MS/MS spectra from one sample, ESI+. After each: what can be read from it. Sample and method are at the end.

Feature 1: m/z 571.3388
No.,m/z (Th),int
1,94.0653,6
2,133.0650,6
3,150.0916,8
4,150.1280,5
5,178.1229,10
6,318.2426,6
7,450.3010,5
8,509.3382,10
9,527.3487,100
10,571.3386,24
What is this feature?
C32H47N2O7+; most likely C32H46N2O7 as [M+H]+. No structure assigned. Confidence 0.90. Observed at 406 s.
Assigned peaks: 94.0653 = C6H8N+ | 133.0650 = C9H9O+ | 150.0916 = C9H12NO+ | 150.1280 = C10H16N+ | 178.1229 = C11H16NO+ | 318.2426 = C20H32NO2+ | 450.3010 = C29H40NO3+ (loss of C3H7NO4) | 509.3382 = C31H45N2O4+ (loss of CH2O3) | 527.3487 = C31H47N2O5+ (loss of CO2) | 571.3386 = C32H47N2O7+ precursor

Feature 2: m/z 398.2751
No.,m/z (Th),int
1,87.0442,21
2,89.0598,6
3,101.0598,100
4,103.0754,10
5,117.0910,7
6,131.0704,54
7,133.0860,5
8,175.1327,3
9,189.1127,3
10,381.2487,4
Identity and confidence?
C18H40NO8+; most likely C18H36O8 as [M+NH4]+. No structure assigned. Confidence 0.98. Observed at 384 s.
Assigned peaks: 87.0442 = C4H7O2+ | 89.0598 = C4H9O2+ | 101.0598 = C5H9O2+ | 103.0754 = C5H11O2+ | 117.0910 = C6H13O2+ | 131.0704 = C6H11O3+ | 133.0860 = C6H13O3+ | 381.2487 = C18H37O8+ (loss of NH3)

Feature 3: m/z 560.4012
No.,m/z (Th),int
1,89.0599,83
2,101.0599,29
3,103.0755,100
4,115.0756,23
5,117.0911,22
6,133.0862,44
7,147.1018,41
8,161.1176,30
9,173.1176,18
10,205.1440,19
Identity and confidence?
C26H58NO11+; most likely C26H54O11 as [M+NH4]+. No structure assigned. Confidence 0.94. Observed at 394 s.
Assigned peaks: 89.0599 = C4H9O2+ | 101.0599 = C5H9O2+ | 103.0755 = C5H11O2+ | 115.0756 = C6H11O2+ | 117.0911 = C6H13O2+ | 133.0862 = C6H13O3+ | 147.1018 = C7H15O3+ | 161.1176 = C8H17O3+ | 173.1176 = C9H17O3+ | 205.1440 = C10H21O4+

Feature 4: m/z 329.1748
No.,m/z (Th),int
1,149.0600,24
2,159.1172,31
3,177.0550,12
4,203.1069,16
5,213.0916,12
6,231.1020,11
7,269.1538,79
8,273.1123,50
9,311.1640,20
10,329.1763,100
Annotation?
Composition C20H25O4+; not identified further. Confidence 1.00. Observed at 401 s.
Assigned peaks: 149.0600 = C9H9O2+ (loss of C11H16O2) | 159.1172 = C12H15+ (loss of C8H10O4) | 177.0550 = C10H9O3+ (loss of C10H16O) | 203.1069 = C13H15O2+ (loss of C7H10O2) | 213.0916 = C14H13O2+ (loss of C6H12O2) | 231.1020 = C14H15O3+ (loss of C6H10O) | 269.1538 = C18H21O2+ (loss of C2H4O2) | 273.1123 = C16H17O4+ (loss of C4H8) | 311.1640 = C20H23O3+ (loss of H2O) | 329.1763 = C20H25O4+ precursor

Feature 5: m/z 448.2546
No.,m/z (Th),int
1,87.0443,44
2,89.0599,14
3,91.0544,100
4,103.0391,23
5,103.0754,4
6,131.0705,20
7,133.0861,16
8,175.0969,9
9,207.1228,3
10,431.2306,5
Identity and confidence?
C21H38NO9+; most likely C21H34O9 as [M+NH4]+. No structure assigned. Class: Benzene and substituted derivatives. Confidence 0.84. Observed at 411 s.
Assigned peaks: 87.0443 = C4H7O2+ | 89.0599 = C4H9O2+ | 91.0544 = C7H7+ | 103.0391 = C4H7O3+ | 103.0754 = C5H11O2+ | 131.0705 = C6H11O3+ | 133.0861 = C6H13O3+ | 175.0969 = C8H15O4+
Chance of each structure for C21H34O9 [M+NH4]+: O=C(O)COCCOCCOCCOCCOCCOCCOCc1ccccc1 (0.29) | O=C(COCCOCCOCCOCCOCCOCCO)OCc1ccccc1 (in silico) (0.09) | something else (0.62)

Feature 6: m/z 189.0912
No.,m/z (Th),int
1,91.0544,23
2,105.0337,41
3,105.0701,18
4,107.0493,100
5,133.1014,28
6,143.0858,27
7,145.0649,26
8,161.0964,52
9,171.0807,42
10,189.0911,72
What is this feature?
Composition C12H13O2+; not identified further. Confidence 1.00. Observed at 410 s.
Assigned peaks: 91.0544 = C7H7+ (loss of C5H6O2) | 105.0337 = C7H5O+ (loss of C5H8O) | 105.0701 = C8H9+ (loss of C4H4O2) | 107.0493 = C7H7O+ (loss of C5H6O) | 133.1014 = C10H13+ (loss of C2O2) | 143.0858 = C11H11+ (loss of CH2O2) | 145.0649 = C10H9O+ (loss of C2H4O) | 161.0964 = C11H13O+ (loss of CO) | 171.0807 = C12H11O+ (loss of H2O) | 189.0911 = C12H13O2+ precursor

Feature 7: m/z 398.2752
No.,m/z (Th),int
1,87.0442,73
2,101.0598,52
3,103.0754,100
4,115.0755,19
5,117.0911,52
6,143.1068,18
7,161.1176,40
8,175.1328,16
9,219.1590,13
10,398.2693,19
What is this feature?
C18H40NO8+; most likely C18H36O8 as [M+NH4]+. No structure assigned. Confidence 0.97. Observed at 415 s.
Assigned peaks: 87.0442 = C4H7O2+ | 101.0598 = C5H9O2+ | 103.0754 = C5H11O2+ | 115.0755 = C6H11O2+ | 117.0911 = C6H13O2+ | 143.1068 = C8H15O2+ | 161.1176 = C8H17O3+ | 175.1328 = C9H19O3+ | 219.1590 = C11H23O4+ (loss of C7H17NO4)

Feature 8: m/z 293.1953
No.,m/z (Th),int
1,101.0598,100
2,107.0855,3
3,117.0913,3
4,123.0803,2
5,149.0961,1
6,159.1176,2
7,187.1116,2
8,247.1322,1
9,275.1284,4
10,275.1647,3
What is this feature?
C14H29O6+; most likely C14H28O6 as [M+H]+. No structure assigned. Confidence 0.96. Observed at 375 s.
Assigned peaks: 101.0598 = C5H9O2+ (loss of C9H20O4)
Chance of each structure for C14H28O6 [M+H]+: CCC(=O)OCCOCCOCCOCCOC(C)C (in silico) (0.05) | CC(=O)OCC(C)OCC(C)OCC(C)OCC(C)O (in silico) (0.04) | CC(=O)OC(C)COC(C)COC(C)COC(C)CO (in silico) (0.03) | something else (0.88)

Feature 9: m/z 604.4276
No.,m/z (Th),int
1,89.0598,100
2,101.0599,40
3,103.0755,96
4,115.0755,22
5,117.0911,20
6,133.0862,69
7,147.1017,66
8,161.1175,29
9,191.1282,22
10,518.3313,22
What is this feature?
C28H62NO12+; most likely C28H58O12 as [M+NH4]+. No structure assigned. Class: Organooxygen compounds. Confidence 0.92. Observed at 400 s.
Assigned peaks: 89.0598 = C4H9O2+ | 101.0599 = C5H9O2+ | 103.0755 = C5H11O2+ | 115.0755 = C6H11O2+ | 117.0911 = C6H13O2+ | 133.0862 = C6H13O3+ | 147.1017 = C7H15O3+ | 161.1175 = C8H17O3+ | 191.1282 = C9H19O4+

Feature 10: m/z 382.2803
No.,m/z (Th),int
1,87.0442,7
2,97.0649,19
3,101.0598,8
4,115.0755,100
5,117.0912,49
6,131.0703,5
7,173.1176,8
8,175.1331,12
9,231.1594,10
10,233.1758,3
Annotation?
C18H40NO7+; most likely C18H36O7 as [M+NH4]+. No structure assigned. Class: Organooxygen compounds. Confidence 0.99. Observed at 385 s.
Assigned peaks: 87.0442 = C4H7O2+ | 97.0649 = C6H9O+ | 101.0598 = C5H9O2+ | 115.0755 = C6H11O2+ | 117.0912 = C6H13O2+ | 131.0703 = C6H11O3+ | 173.1176 = C9H17O3+ | 175.1331 = C9H19O3+
Chance of each structure for C18H36O7 [M+NH4]+: CC(O)COC(C)COC(C)COC(C)COC(C)COCC1CO1 (in silico) (0.07) | CC(O)COC(C)COCC(C)OCC(C)OCC1COC(C)(C)O1 (0.04) | CC(=O)COCC(C)OCC(C)OCC(C)OCC(C)OCC(C)O (in silico) (0.03) | something else (0.86)

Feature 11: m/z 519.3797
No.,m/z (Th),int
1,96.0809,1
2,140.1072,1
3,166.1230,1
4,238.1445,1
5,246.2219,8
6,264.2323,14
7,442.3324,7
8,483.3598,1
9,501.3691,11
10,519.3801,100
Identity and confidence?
Composition C30H51N2O5+; not identified further. Confidence 1.00. Observed at 413 s.
Assigned peaks: 96.0809 = C6H10N+ | 140.1072 = C8H14NO+ | 166.1230 = C10H16NO+ | 238.1445 = C13H20NO3+ | 246.2219 = C17H28N+ | 264.2323 = C17H30NO+ | 442.3324 = C28H44NO3+ (loss of C2H7NO2) | 483.3598 = C30H47N2O3+ (loss of 2 H2O) | 501.3691 = C30H49N2O4+ (loss of H2O) | 519.3801 = C30H51N2O5+ precursor

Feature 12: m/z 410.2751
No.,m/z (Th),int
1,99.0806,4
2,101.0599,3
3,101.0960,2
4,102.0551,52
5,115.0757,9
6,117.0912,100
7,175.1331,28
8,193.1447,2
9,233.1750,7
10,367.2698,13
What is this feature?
Tentative composition C19H40NO8+. Class: Carboxylic acids and derivatives. Confidence 0.89. Observed at 390 s.
Assigned peaks: 102.0551 = C4H8NO2+ | 115.0757 = C6H11O2+ | 117.0912 = C6H13O2+ | 175.1331 = C9H19O3+ | 233.1750 = C12H25O4+ (loss of C7H15NO4) | 367.2698 = C18H39O7+ (loss of HNCO)

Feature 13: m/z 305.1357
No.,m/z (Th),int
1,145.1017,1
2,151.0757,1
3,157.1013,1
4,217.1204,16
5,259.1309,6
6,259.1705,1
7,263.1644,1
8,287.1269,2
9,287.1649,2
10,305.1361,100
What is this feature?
C15H22NaO5+; most likely C15H22O5 as [M+Na]+. No structure assigned. Confidence 0.91. Observed at 407 s.
Assigned peaks: 145.1017 = C11H13+ (loss of C4H9NaO5) | 151.0757 = C9H11O2+ (loss of C6H11NaO3) | 157.1013 = C12H13+ (loss of C3H9NaO5) | 217.1204 = C12H18NaO2+ (loss of C3H4O3) | 259.1309 = C14H20NaO3+ (loss of CH2O2) | 305.1361 = C15H22NaO5+ precursor
Chance of each structure for C15H22O5 [M+Na]+: artemisinin, CC1CCC2C(C)C(=O)OC3OC4(C)CCC1C32OO4 (0.19) | CC(=O)C1CCC(C)C2CCC3(C)OC(OC=O)C12O3 (0.08) | CC1CCC2(O)C(C)(O)C(=O)OC23CC(C)(C)C2OC123 (0.04) | something else (0.69)

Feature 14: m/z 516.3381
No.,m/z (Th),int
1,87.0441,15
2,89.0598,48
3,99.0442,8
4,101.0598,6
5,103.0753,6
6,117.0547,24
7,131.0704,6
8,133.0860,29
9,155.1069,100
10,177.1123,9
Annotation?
C23H50NO11+; most likely C23H46O11 as [M+NH4]+. No structure assigned. Confidence 0.97. Observed at 369 s.
Assigned peaks: 87.0441 = C4H7O2+ | 89.0598 = C4H9O2+ | 99.0442 = C5H7O2+ | 101.0598 = C5H9O2+ | 103.0753 = C5H11O2+ | 117.0547 = C5H9O3+ | 131.0704 = C6H11O3+ | 133.0860 = C6H13O3+ | 155.1069 = C9H15O2+ | 177.1123 = C8H17O4+
Chance of each structure for C23H46O11 [M+NH4]+: CC(C)(C)OC(=O)CCOCCOCCOCCOCCOCCOCCOCCOCCO (0.20) | C=CCOCCOCCOCCOCCOCCOCCOCCOCCOCCOCCO (0.06) | CCCCOC(=O)CCOCCOCCOCCOCCOCCOCCOCCOCCO (in silico) (0.05) | something else (0.69)

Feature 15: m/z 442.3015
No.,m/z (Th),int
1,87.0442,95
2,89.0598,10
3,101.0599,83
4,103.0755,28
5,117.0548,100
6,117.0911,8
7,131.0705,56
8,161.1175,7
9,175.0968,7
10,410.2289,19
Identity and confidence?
C20H44NO9+; most likely C20H40O9 as [M+NH4]+. No structure assigned. Confidence 0.97. Observed at 392 s.
Assigned peaks: 87.0442 = C4H7O2+ | 89.0598 = C4H9O2+ | 101.0599 = C5H9O2+ | 103.0755 = C5H11O2+ | 117.0548 = C5H9O3+ | 117.0911 = C6H13O2+ | 131.0705 = C6H11O3+ | 161.1175 = C8H17O3+ | 175.0968 = C8H15O4+

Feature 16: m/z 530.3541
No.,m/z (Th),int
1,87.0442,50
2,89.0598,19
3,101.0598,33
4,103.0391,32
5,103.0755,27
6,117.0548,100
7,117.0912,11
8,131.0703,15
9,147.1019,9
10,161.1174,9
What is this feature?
C24H52NO11+; most likely C24H48O11 as [M+NH4]+. No structure assigned. Confidence 0.99. Observed at 406 s.
Assigned peaks: 87.0442 = C4H7O2+ | 89.0598 = C4H9O2+ | 101.0598 = C5H9O2+ | 103.0391 = C4H7O3+ | 103.0755 = C5H11O2+ | 117.0548 = C5H9O3+ | 117.0912 = C6H13O2+ | 131.0703 = C6H11O3+ | 147.1019 = C7H15O3+ | 161.1174 = C8H17O3+
Chance of each structure for C24H48O11 [M+NH4]+: COCCOCCOCCOCCOCCOCCOCCOCCOCCC(=O)OC(C)(C)C (0.09) | CCCCOCCOCCOCCOCCOCCOCCOCCOCCOCCC(=O)OC (0.05) | something else (0.86)

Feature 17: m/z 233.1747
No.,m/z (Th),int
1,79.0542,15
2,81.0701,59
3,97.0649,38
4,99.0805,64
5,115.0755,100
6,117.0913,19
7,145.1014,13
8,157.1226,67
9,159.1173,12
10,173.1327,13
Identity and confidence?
Composition C12H25O4+; not identified further. Confidence 0.99. Observed at 376 s.
Assigned peaks: 79.0542 = C6H7+ (loss of C6H18O4) | 81.0701 = C6H9+ (loss of C6H16O4) | 97.0649 = C6H9O+ (loss of C6H16O3) | 99.0805 = C6H11O+ (loss of C6H14O3) | 115.0755 = C6H11O2+ (loss of C6H14O2) | 117.0913 = C6H13O2+ (loss of C6H12O2) | 145.1014 = C11H13+ (loss of CH12O4) | 157.1226 = C9H17O2+ (loss of C3H8O2)

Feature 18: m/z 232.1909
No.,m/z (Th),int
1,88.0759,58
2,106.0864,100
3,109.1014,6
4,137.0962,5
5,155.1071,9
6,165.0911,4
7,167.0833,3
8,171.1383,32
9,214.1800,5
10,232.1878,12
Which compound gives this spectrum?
Composition C12H26NO3+; not identified further. Class: Fatty Acyls. Confidence 1.00. Observed at 388 s.
Assigned peaks: 88.0759 = C4H10NO+ (loss of C8H16O2) | 106.0864 = C4H12NO2+ (loss of C8H14O) | 109.1014 = C8H13+ (loss of C4H13NO3) | 137.0962 = C9H13O+ (loss of C3H13NO2) | 155.1071 = C9H15O2+ (loss of C3H11NO) | 171.1383 = C10H19O2+ (loss of C2H7NO) | 214.1800 = C12H24NO2+ (loss of H2O)

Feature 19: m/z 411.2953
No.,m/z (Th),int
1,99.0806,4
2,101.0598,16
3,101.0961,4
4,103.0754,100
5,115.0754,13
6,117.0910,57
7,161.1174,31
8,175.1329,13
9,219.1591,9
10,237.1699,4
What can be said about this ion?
Composition C20H43O8+; not identified further. Confidence 0.98. Observed at 382 s.
Assigned peaks: 99.0806 = C6H11O+ | 101.0598 = C5H9O2+ | 103.0754 = C5H11O2+ | 115.0754 = C6H11O2+ | 117.0910 = C6H13O2+ | 161.1174 = C8H17O3+ | 175.1329 = C9H19O3+ | 219.1591 = C11H23O4+ (loss of C9H20O4)

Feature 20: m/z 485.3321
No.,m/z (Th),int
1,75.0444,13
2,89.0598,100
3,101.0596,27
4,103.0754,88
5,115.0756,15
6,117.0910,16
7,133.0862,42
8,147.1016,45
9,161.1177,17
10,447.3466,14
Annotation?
C23H49O10+; most likely C23H48O10 as [M+H]+. No structure assigned. Class: Organooxygen compounds. Confidence 0.91. Observed at 361 s.
Assigned peaks: 75.0444 = C3H7O2+ | 89.0598 = C4H9O2+ | 101.0596 = C5H9O2+ | 103.0754 = C5H11O2+ | 115.0756 = C6H11O2+ | 117.0910 = C6H13O2+ | 133.0862 = C6H13O3+ | 147.1016 = C7H15O3+ | 161.1177 = C8H17O3+

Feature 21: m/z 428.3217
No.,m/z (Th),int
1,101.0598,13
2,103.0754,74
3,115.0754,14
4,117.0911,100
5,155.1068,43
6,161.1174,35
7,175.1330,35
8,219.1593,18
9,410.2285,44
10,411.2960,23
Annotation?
C20H46NO8+; most likely C20H42O8 as [M+NH4]+. No structure assigned. Confidence 0.93. Observed at 378 s.
Assigned peaks: 101.0598 = C5H9O2+ | 103.0754 = C5H11O2+ | 115.0754 = C6H11O2+ | 117.0911 = C6H13O2+ | 155.1068 = C9H15O2+ | 161.1174 = C8H17O3+ | 175.1330 = C9H19O3+ | 219.1593 = C11H23O4+ | 411.2960 = C20H43O8+ (loss of NH3)

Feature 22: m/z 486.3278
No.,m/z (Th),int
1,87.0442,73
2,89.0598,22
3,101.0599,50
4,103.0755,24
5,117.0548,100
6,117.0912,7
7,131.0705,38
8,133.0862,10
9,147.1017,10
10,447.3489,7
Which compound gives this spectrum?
C22H48NO10+; most likely C22H44O10 as [M+NH4]+. No structure assigned. Class: Carboxylic acids and derivatives. Confidence 0.97. Observed at 398 s.
Assigned peaks: 87.0442 = C4H7O2+ | 89.0598 = C4H9O2+ | 101.0599 = C5H9O2+ | 103.0755 = C5H11O2+ | 117.0548 = C5H9O3+ | 117.0912 = C6H13O2+ | 131.0705 = C6H11O3+ | 133.0862 = C6H13O3+ | 147.1017 = C7H15O3+
Chance of each structure for C22H44O10 [M+NH4]+: COCCOCCOCCOCCOCCOCCOCCOCCC(=O)OC(C)(C)C (0.16) | CCCCOCCOCCOCCOCCOCCOCCOCCOCCC(=O)OC (0.11) | CCOC(=O)CCOCCOCCOCCOCCOCCOCCOCCOC(C)C (0.05) | something else (0.68)

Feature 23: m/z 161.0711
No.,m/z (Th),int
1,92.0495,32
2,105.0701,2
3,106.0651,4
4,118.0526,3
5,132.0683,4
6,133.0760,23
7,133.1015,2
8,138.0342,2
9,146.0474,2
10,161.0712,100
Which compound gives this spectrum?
C9H9N2O+; most likely C9H8N2O as [M+H]+. No structure assigned. Confidence 0.95. Observed at 363 s.
Assigned peaks: 92.0495 = C6H6N+ (loss of C3H3NO) | 105.0701 = C8H9+ (loss of CN2O) | 106.0651 = C7H8N+ (loss of C2HNO) | 118.0526 = C7H6N2+• | 132.0683 = C8H8N2+• | 133.0760 = C8H9N2+ (loss of CO) | 161.0712 = C9H9N2O+ precursor

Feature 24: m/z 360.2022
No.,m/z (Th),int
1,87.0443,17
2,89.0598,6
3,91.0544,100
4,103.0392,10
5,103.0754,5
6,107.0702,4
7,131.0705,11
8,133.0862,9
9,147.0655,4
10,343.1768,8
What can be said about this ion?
C17H30NO7+; most likely C17H26O7 as [M+NH4]+. No structure assigned. Class: Benzene and substituted derivatives. Confidence 0.99. Observed at 394 s.
Assigned peaks: 87.0443 = C4H7O2+ | 89.0598 = C4H9O2+ | 91.0544 = C7H7+ | 103.0392 = C4H7O3+ | 103.0754 = C5H11O2+ | 131.0705 = C6H11O3+ | 133.0862 = C6H13O3+
Chance of each structure for C17H26O7 [M+NH4]+: O=C(COCCOCCOCCOCCO)OCc1ccccc1 (0.11) | O=C(O)COCCOCCOCCOCCOCc1ccccc1 (0.08) | something else (0.81)

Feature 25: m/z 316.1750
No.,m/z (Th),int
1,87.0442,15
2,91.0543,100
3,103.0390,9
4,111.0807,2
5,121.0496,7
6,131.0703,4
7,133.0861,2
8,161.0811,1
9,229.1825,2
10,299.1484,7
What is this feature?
C15H26NO6+; most likely C15H22O6 as [M+NH4]+. No structure assigned. Confidence 0.97. Observed at 383 s.
Assigned peaks: 87.0442 = C4H7O2+ | 91.0543 = C7H7+ | 103.0390 = C4H7O3+ | 121.0496 = C4H9O4+ (loss of C11H17NO2) | 299.1484 = C15H23O6+ (loss of NH3)
Chance of each structure for C15H22O6 [M+NH4]+: benzyl 2-[2-[2-(2-hydroxyethoxy)ethoxy]ethoxy]acetate, O=C(COCCOCCOCCO)OCc1ccccc1 (0.18) | 2-[2-[2-(2-phenylmethoxyethoxy)ethoxy]ethoxy]acetic acid, O=C(O)COCCOCCOCCOCc1ccccc1 (0.18) | something else (0.64)

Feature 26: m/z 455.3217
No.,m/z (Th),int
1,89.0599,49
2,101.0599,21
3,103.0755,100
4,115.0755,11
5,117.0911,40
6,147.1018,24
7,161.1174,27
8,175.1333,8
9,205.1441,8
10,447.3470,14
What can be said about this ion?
C22H47O9+; most likely C22H46O9 as [M+H]+. No structure assigned. Class: Organooxygen compounds. Confidence 0.97. Observed at 387 s.
Assigned peaks: 89.0599 = C4H9O2+ | 101.0599 = C5H9O2+ | 103.0755 = C5H11O2+ | 115.0755 = C6H11O2+ | 117.0911 = C6H13O2+ | 147.1018 = C7H15O3+ | 161.1174 = C8H17O3+ | 175.1333 = C9H19O3+ | 205.1441 = C10H21O4+
Chance of each structure for C22H46O9 [M+H]+: OCCCOCCCOCCCOCCCOCCCOCCCOCCOCCO (in silico) (0.06) | CC(CO)OCC(C)OCC(C)OCC(C)OCC(C)OCC(C)OCCOCCO (in silico) (0.05) | something else (0.89)

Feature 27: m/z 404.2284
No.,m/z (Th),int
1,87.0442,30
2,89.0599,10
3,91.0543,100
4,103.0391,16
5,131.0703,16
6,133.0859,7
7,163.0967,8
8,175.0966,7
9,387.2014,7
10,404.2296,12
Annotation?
C19H34NO8+; most likely C19H30O8 as [M+NH4]+. No structure assigned. Confidence 0.79. Observed at 403 s.
Assigned peaks: 87.0442 = C4H7O2+ | 89.0599 = C4H9O2+ | 91.0543 = C7H7+ | 103.0391 = C4H7O3+ | 131.0703 = C6H11O3+ | 133.0859 = C6H13O3+ | 163.0967 = C7H15O4+ | 175.0966 = C8H15O4+ | 387.2014 = C19H31O8+ (loss of NH3) | 404.2296 = C19H34NO8+ precursor
Chance of each structure for C19H30O8 [M+NH4]+: O=C(COCCOCCOCCOCCOCCO)OCc1ccccc1 (0.34) | O=C(O)COCCOCCOCCOCCOCCOCc1ccccc1 (0.28) | something else (0.38)

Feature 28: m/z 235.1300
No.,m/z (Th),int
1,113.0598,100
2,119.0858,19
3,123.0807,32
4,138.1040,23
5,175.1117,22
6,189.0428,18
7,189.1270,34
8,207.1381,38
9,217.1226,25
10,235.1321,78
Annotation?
Composition C14H19O3+; not identified further. Confidence 0.92. Observed at 366 s.
Assigned peaks: 113.0598 = C6H9O2+ (loss of C8H10O) | 119.0858 = C9H11+ (loss of C5H8O3) | 123.0807 = C8H11O+ (loss of C6H8O2) | 175.1117 = C12H15O+ (loss of C2H4O2) | 189.1270 = C13H17O+ (loss of CH2O2) | 207.1381 = C13H19O2+ (loss of CO) | 217.1226 = C14H17O2+ (loss of H2O) | 235.1321 = C14H19O3+ precursor

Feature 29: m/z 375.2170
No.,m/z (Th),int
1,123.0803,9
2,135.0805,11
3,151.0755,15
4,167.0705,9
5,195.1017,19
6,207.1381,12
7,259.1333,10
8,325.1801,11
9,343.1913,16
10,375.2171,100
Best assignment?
Composition C22H31O5+; not identified further. Class: Prenol lipids. Confidence 1.00. Observed at 368 s.
Assigned peaks: 123.0803 = C8H11O+ | 135.0805 = C9H11O+ | 151.0755 = C9H11O2+ | 167.0705 = C9H11O3+ | 195.1017 = C11H15O3+ (loss of C11H16O2) | 207.1381 = C13H19O2+ (loss of C9H12O3) | 259.1333 = C16H19O3+ (loss of C6H12O2) | 325.1801 = C21H25O3+ (loss of CH6O2) | 343.1913 = C21H27O4+ (loss of CH4O) | 375.2171 = C22H31O5+ precursor

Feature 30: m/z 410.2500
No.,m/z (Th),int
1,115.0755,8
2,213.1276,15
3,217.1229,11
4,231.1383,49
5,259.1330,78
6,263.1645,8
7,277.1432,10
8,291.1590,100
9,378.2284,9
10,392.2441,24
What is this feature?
Unknown. Observed at 385 s.

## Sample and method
Source: Pseudo-nitzschia subpacifica
Instrument: Q-Exactive
Extract: unfiltered
Material: culture dissolved organic matter
Title: Pseudonitzschia Metabolomes
MassIVE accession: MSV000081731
